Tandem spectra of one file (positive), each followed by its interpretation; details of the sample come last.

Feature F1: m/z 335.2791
57.0704:22% "C4H9+"
67.0039:3%
70.0513:3%
71.0860:24% "C5H11+"
73.0654:4% "C4H9O+"
81.0700:4%
85.1014:29% "C6H13+"
89.0599:100%
93.0696:4%
97.1011:4% "C7H13+"
107.0705:5% "C4H11O3+"
133.0861:32%
141.1036:4%
145.8363:3%
177.1127:6%
195.1233:17% "C8H19O5+"
Interpretation: Ion formula C18H39O5+; adduct and structure open. Likely class: Organooxygen compounds. Confidence 1.00. Retention time: 5.3 min.

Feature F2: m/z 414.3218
57.0704:22% "C4H9+"
71.0859:50% "C5H11+"
85.1014:26% "C6H13+"
89.0599:63%
94.8748:6%
121.0649:73% "C8H9O+"
133.0862:21%
146.8708:5%
165.0915:46% "C10H13O2+"
209.1168:9% "C12H17O3+"
271.1545:100% "C14H23O5+"
376.1992:7%
397.2945:9% "C23H41O5+ (NH3 lost)"
Interpretation: Ion formula C23H44NO5+; adduct and structure open. Confidence 1.00. Retention time: 5.7 min.

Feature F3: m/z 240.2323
57.0704:7% "C4H9+"
58.0655:4% "C3H8N+"
67.0544:6% "C5H7+"
69.0702:9% "C5H9+"
71.0494:4% "C4H7O+"
81.0700:11% "C6H9+"
82.0734:5%
83.0859:5% "C6H11+"
95.0858:15% "C7H11+"
96.0890:5%
190.7780:4%
212.2099:9%
229.8150:4%
240.2325:100% "precursor"
Interpretation: C15H30NO+; most likely C15H29NO as [M+H]+. No structure assigned. Confidence 0.91. Retention time: 4.5 min.

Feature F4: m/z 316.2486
53.9022:1%
55.0548:1%
57.0704:4% "C4H9+"
60.0449:100% "C2H6NO+"
62.0605:7% "C2H8NO+"
67.0547:9% "C5H7+"
69.0705:2%
71.0859:3%
72.0448:1%
79.0545:2%
81.0702:4%
82.0653:3%
85.1013:2%
95.0856:6% "C7H11+"
107.0856:2%
109.1012:2%
121.1012:2%
123.0806:4% "C8H11O+"
125.1478:1%
139.1127:2%
237.0598:2%
239.1631:6%
250.2539:5%
252.1954:7% "C15H26NO2+ (C2H8O2 lost)"
260.2370:3%
262.2535:3%
270.2063:20% "C15H28NO3+ (C2H6O lost)"
278.2486:3%
280.2636:25%
280.2914:2%
298.2387:3%
298.2729:2%
314.1886:3%
314.2214:2%
Interpretation: Ion formula C17H34NO4+; adduct and structure open. Confidence 1.00. Retention time: 4.5 min.

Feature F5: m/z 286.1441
62.9835:1%
69.0703:4% "C5H9+"
74.9418:2%
84.0810:2% "C5H10N+ tetrahydropyridinium (piperidine type)"
86.0966:5% "C5H12N+ (piece *N1CCCCC1)"
99.0442:3%
112.0759:7% "C6H10NO+ (piece *C(=O)N1CCCCC1)"
115.0543:3% "C9H7+"
132.9229:2%
135.0442:18% "C8H7O2+"
143.0496:5% "C10H7O+"
151.0997:2%
159.0445:2% "C10H7O2+"
171.0436:5% "C11H7O2+"
173.0603:2% "C11H9O2+ (piece *C=CC=Cc1ccc2c(c1)OCO2)"
201.0547:100% "C12H9O3+ (piece *C(=O)C=CC=Cc1ccc2c(c1)OCO2)"
236.7495:2%
240.2323:6%
241.2357:11%
251.1643:3%
286.1440:84% "precursor"
Interpretation: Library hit: Piperine; C17H19NO3; [M+H]+; O=C(C=CC=Cc1ccc2c(c1)OCO2)N1CCCCC1. (Alkaloids and derivatives). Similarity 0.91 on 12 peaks. Retention time: 4.6 min.

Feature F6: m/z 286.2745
55.0551:7% "C4H7+"
56.0504:5% "C3H6N+"
58.0294:4%
67.0549:5% "C5H7+"
69.0705:5% "C5H9+"
71.0864:6% "C5H11+"
81.0704:6% "C6H9+"
95.0158:5%
95.0861:6% "C7H11+"
238.2542:17% "C16H32N+ (CH4O2 lost)"
241.2347:5%
250.2542:13% "C17H32N+ (2 H2O lost)"
268.2641:100% "C17H34NO+ (H2O lost)"
Interpretation: C17H36NO2+; most likely C17H35NO2 as [M+H]+. No structure assigned. Likely class: Organooxygen compounds. Confidence 0.96. Retention time: 4.9 min.

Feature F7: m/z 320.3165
57.0704:26% "C4H9+"
71.0860:32% "C5H11+"
77.9097:3%
85.1015:22% "C6H13+"
89.0599:92%
107.0703:100% "C4H11O3+"
269.1453:4%
282.0762:3%
303.2907:14%
Interpretation: C18H42NO3+; most likely C18H38O3 as [M+NH4]+. No structure assigned. Confidence 0.94. Retention time: 5.7 min.
Ranked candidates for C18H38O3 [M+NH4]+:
2-(2-tetradecoxyethoxy)ethanol, CCCCCCCCCCCCCCOCCOCCO, p=50%
other, p=50%

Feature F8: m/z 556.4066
57.0340:3%
57.0704:5% "C4H9+"
59.0497:2%
69.0705:1%
71.0860:3%
81.0702:2%
85.1013:2%
89.0598:38% "C4H9O2+"
101.0595:2%
109.1011:2%
121.0154:2%
127.1606:1%
133.0859:14% "C6H13O3+"
145.0860:2%
177.1118:3%
227.2008:100% "C14H27O2+"
244.2732:2%
301.2338:2%
345.2653:3%
Interpretation: C27H58NO10+; most likely C27H54O10 as [M+NH4]+. No structure assigned. Likely class: Glycerolipids. Confidence 0.98. Retention time: 5.2 min.
Ranked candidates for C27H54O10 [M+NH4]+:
CCCCCCCCCCCC(=O)OCCOCC(O)COCCOCCOCCOCCOCCO (in silico), p=9%
CCCCCCCCCCCC(=O)OCCOCCOCC(O)COCCOCCOCCOCCO (in silico), p=7%
other, p=84%

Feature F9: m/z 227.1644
55.0548:12% "C4H7+"
57.0704:14% "C4H9+"
67.0546:32% "C5H7+"
69.0702:79% "C5H9+"
71.0494:20% "C4H7O+"
79.0544:27% "C6H7+"
81.0702:32% "C6H9+"
83.0493:11% "C5H7O+"
83.0857:36% "C6H11+"
85.0285:12%
85.0649:14% "C5H9O+"
93.0699:57% "C7H9+"
95.0856:28% "C7H11+"
97.0648:41% "C6H9O+"
97.1012:29%
99.0806:16% "C6H11O+"
107.0856:53% "C8H11+"
109.1013:50% "C8H13+"
111.0805:13% "C7H11O+"
111.1171:12% "C8H15+"
119.0856:13%
121.1013:35%
123.0807:25% "C8H11O+"
125.0963:32% "C8H13O+"
127.1122:14% "C8H15O+"
135.1170:100% "C10H15+ (C3H8O3 lost)"
139.1115:13% "C9H15O+ (C4H8O2 lost)"
145.1008:19% "C11H13+ (C2H10O3 lost)"
149.1327:11%
151.1119:24% "C10H15O+ (C3H8O2 lost)"
153.1275:29% "C10H17O+ (C3H6O2 lost)"
163.1122:21% "C11H15O+ (C2H8O2 lost)"
173.1332:11%
181.1232:11%
189.1126:11%
209.1537:21% "C13H21O2+ (H2O lost)"
Interpretation: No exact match. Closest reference: 10-Hydroxydecanoic acid, O=C(O)CCCCCCCCCO ([M+H-H2O]+ 171.1380), shifted by +56.0262 (+C3H4O). Ion formula C13H23O3+. The formula is firmer than the structure. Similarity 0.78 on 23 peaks. Retention time: 4.6 min.

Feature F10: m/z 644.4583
57.0342:2%
89.0599:26% "C4H9O2+"
101.0604:4%
133.0861:19% "C6H13O3+"
145.0863:4%
177.1131:4%
189.1121:2%
227.2007:100% "C14H27O2+"
234.7926:3%
314.2262:4%
314.2571:4%
427.1204:2%
475.1929:2%
621.3998:3%
Interpretation: C31H66NO12+; most likely C31H62O12 as [M+NH4]+. No structure assigned. Confidence 0.98. Retention time: 5.3 min.
Ranked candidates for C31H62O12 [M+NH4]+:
CCCCCCCCCCCC(=O)OCCOCCOCCOCCOCCOCCOCCOCCOCC(O)CO, p=21%
CCCCCCCCCCCC(=O)OCCOCCOCCOCCOCC(O)COCCOCCOCCOCCO (in silico), p=6%
CCCCCCCCCCCC(=O)OCCOCC(O)COCCOCCOCCOCCOCCOCCOCCO (in silico), p=5%
other, p=68%

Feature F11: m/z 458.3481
57.0704:25% "C4H9+"
71.0859:46% "C5H11+"
85.1014:36% "C6H13+"
87.0442:8% "C4H7O2+"
89.0599:100%
93.0701:13% "C7H9+"
121.0649:72% "C8H9O+"
133.0862:65%
147.0806:9% "C10H11O+"
155.9706:5%
155.9832:6%
165.0910:58% "C10H13O2+"
177.1125:14%
209.1175:17% "C12H17O3+"
210.7885:5%
247.2062:17% "C17H27O+"
291.2324:20%
315.1808:90% "C16H27O6+"
315.2154:8%
335.2593:5%
357.2495:5%
387.6647:5%
441.3226:16% "C25H45O6+ (NH3 lost)"
Interpretation: Ion formula C25H48NO6+; adduct and structure open. Likely class: Benzene and substituted derivatives. Confidence 1.00. Retention time: 5.7 min.

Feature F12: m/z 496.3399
53.9569:3%
86.0965:11% "C5H12N+"
89.0599:11%
107.0321:3%
124.9998:5% "C2H6O4P+"
184.0738:100% "C5H15NO4P+"
362.0755:4%
403.9512:4%
Interpretation: Ion formula C24H51NO7P+; adduct and structure open. Likely class: Glycerophospholipids. Confidence 1.00. Retention time: 5.2 min.

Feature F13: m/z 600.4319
57.0340:1%
89.0598:13% "C4H9O2+"
101.0599:3%
133.0859:10% "C6H13O3+"
145.0860:3%
227.2008:100% "C14H27O2+"
228.2043:1%
Interpretation: C29H62NO11+; most likely C29H58O11 as [M+NH4]+. No structure assigned. Confidence 0.98. Retention time: 5.2 min.
Ranked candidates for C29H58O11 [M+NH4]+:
CCCCCCCCCCCC(=O)OCCOCCOCCOCCOCC(O)COCCOCCOCCO (in silico), p=5%
CCCCCCCCCCCC(=O)OCCOCC(O)COCCOCCOCCOCCOCCOCCO (in silico), p=4%
CCCCCCCCCCCC(=O)OCCOCCOCCOCCOCCOCCOCCOCC(O)CO (in silico), p=3%
CCCCCCCCCCCC(=O)OCCOCCOCCOCC(O)COCCOCCOCCOCCO (in silico), p=3%
other, p=85%

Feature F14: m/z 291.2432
57.0704:19% "C4H9+"
61.0403:31%
69.0703:16% "C5H9+"
71.0859:14% "C5H11+"
79.0545:11% "C6H7+"
81.0701:67% "C6H9+"
83.0858:10% "C6H11+"
87.0555:27% "C3H7N2O+"
89.0598:13%
91.0549:8% "C7H7+"
93.0699:20% "C7H9+"
95.0498:7% "C6H7O+"
95.0858:35% "C7H11+"
98.0967:41% "C6H12N+"
99.0552:8% "C4H7N2O+"
99.0809:8% "C6H11O+"
105.0700:13% "C8H9+"
107.0856:31% "C8H11+"
109.1012:37% "C8H13+"
119.0860:11% "C9H11+"
121.1014:31% "C9H13+"
123.1169:16% "C9H15+"
133.1012:8% "C10H13+"
135.1169:43% "C10H15+"
137.1329:9% "C10H17+"
141.1025:100% "C7H13N2O+"
147.1172:13% "C11H15+"
149.1327:42% "C11H17+"
151.0964:9%
161.1326:14% "C12H17+"
175.1486:19% "C13H19+"
193.1228:14%
231.2114:43% "C17H27+ (CH4N2O lost)"
248.2375:21% "C17H30N+ (HNCO lost)"
274.2169:9% "C18H28NO+ (NH3 lost)"
291.2434:81% "precursor"
Interpretation: Best ion formula, uncertain: C18H31N2O+. Confidence 0.89. Retention time: 5.1 min.

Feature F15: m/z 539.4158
57.0704:26% "C4H9+"
69.0703:2%
71.0859:24% "C5H11+"
73.0651:8% "C4H9O+"
83.0857:2%
85.1014:17% "C6H13+"
87.0443:5% "C4H7O2+"
89.0599:100% "C4H9O2+"
97.1013:3%
99.1171:2%
107.0704:2%
111.1169:2%
117.0910:5% "C6H13O2+"
131.0706:1%
133.0860:39% "C6H13O3+"
177.1122:8% "C8H17O4+"
213.2213:1%
255.2318:1%
257.2471:1%
Interpretation: Ion formula C28H59O9+; adduct and structure open. Likely class: Organooxygen compounds. Confidence 1.00. Retention time: 5.8 min.

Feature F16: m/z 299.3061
55.0548:7% "C4H7+"
57.0704:22% "C4H9+"
67.0546:11% "C5H7+"
69.0703:20% "C5H9+"
71.0859:16% "C5H11+"
81.0700:23% "C6H9+"
83.0858:27% "C6H11+"
85.1013:8% "C6H13+"
91.0544:5% "C7H7+"
93.0700:5% "C7H9+"
95.0856:27% "C7H11+"
97.1014:23% "C7H13+"
99.0919:93% "C5H11N2+"
100.0758:53% "C5H10NO+"
107.0856:6% "C8H11+"
109.1015:17% "C8H13+"
111.1169:11% "C8H15+"
117.1027:17% "C5H13N2O+"
119.0856:5% "C9H11+"
121.1015:9% "C9H13+"
123.1170:11% "C9H15+"
133.1012:11% "C10H13+"
135.1168:7% "C10H15+"
147.1170:8% "C11H15+"
149.1326:6% "C11H17+"
155.1428:6% "C10H19O+"
161.1329:6% "C12H17+"
217.1951:5%
240.2327:36% "C15H30NO+ (C3H9N lost)"
245.2263:7%
254.2485:8% "C16H32NO+ (C2H7N lost)"
263.2359:6%
268.2641:100% "C17H34NO+ (CH5N lost)"
271.2753:15% "C16H35N2O+ (C2H4 lost)"
282.2794:13% "C18H36NO+ (NH3 lost)"
299.3063:37% "precursor"
Interpretation: C18H39N2O+; most likely C18H38N2O as [M+H]+. No structure assigned. Confidence 0.93. Retention time: 4.9 min.
Ranked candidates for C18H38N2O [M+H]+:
N-[3-(methylamino)propyl]tetradecanamide, CCCCCCCCCCCCCC(=O)NCCCNC, p=18%
other, p=82%

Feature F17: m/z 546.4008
57.0704:17% "C4H9+"
71.0859:37% "C5H11+"
83.0862:4% "C6H11+"
85.1014:18% "C6H13+"
87.0444:9% "C4H7O2+"
89.0599:100%
97.8945:5%
103.9817:4%
121.0649:32% "C8H9O+"
127.1082:5%
133.0861:52%
165.0918:25% "C10H13O2+"
177.1125:12%
209.1172:7% "C12H17O3+"
247.2064:21% "C17H27O+"
291.2326:22% "C19H31O2+"
314.2183:12%
314.2511:6%
403.2325:7% "C20H35O8+"
Interpretation: C29H56NO8+; most likely C29H52O8 as [M+NH4]+. No structure assigned. Likely class: Phenol ethers. Confidence 0.98. Retention time: 5.7 min.
Ranked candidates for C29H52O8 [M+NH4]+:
CCCCCCCCCc1ccc(OCCOCCOCCOCCOCCOCCOCCO)cc1, p=49%
CCCCCCC(C)(C)c1ccc(OCCOCCOCCOCCOCCOCCOCCO)cc1, p=6%
CCC(C)CCC(CC)c1ccc(OCCOCCOCCOCCOCCOCCOCCO)cc1, p=5%
CC(C)CCCCCCc1ccc(OCCOCCOCCOCCOCCOCCOCCO)cc1, p=3%
other, p=37%

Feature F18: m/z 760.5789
50.0025:5%
57.0704:27% "C4H9+"
71.0859:20% "C5H11+"
73.0586:6%
85.1013:19% "C6H13+"
87.0444:7% "C4H7O2+"
89.0598:100% "C4H9O2+"
98.8554:8%
133.0856:36% "C6H13O3+"
217.2744:6%
345.3549:8%
349.9371:7%
404.7833:7%
449.2720:7%
453.4305:8%
Interpretation: C38H82NO13+; most likely C38H78O13 as [M+NH4]+. No structure assigned. Likely class: Organooxygen compounds. Confidence 0.92. Retention time: 6.3 min.
Ranked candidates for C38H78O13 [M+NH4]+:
CCCCCCCCCCCCCCOCCOCCOCCOCCOCCOCCOCCOCCOCCOCCOCCOCCO, p=46%
CCCCCCCCCCCCOCCOCCOCCOCCOCCOCCOCCOCCOCCOCCOCCOCCOCC, p=4%
other, p=50%

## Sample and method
Species: Homo sapiens
MS platform: Q Exactive
Material: skin swab
Project: Pharm vs Control Skin study
Keywords: Skin, Metabolomics, Drugs
Accession: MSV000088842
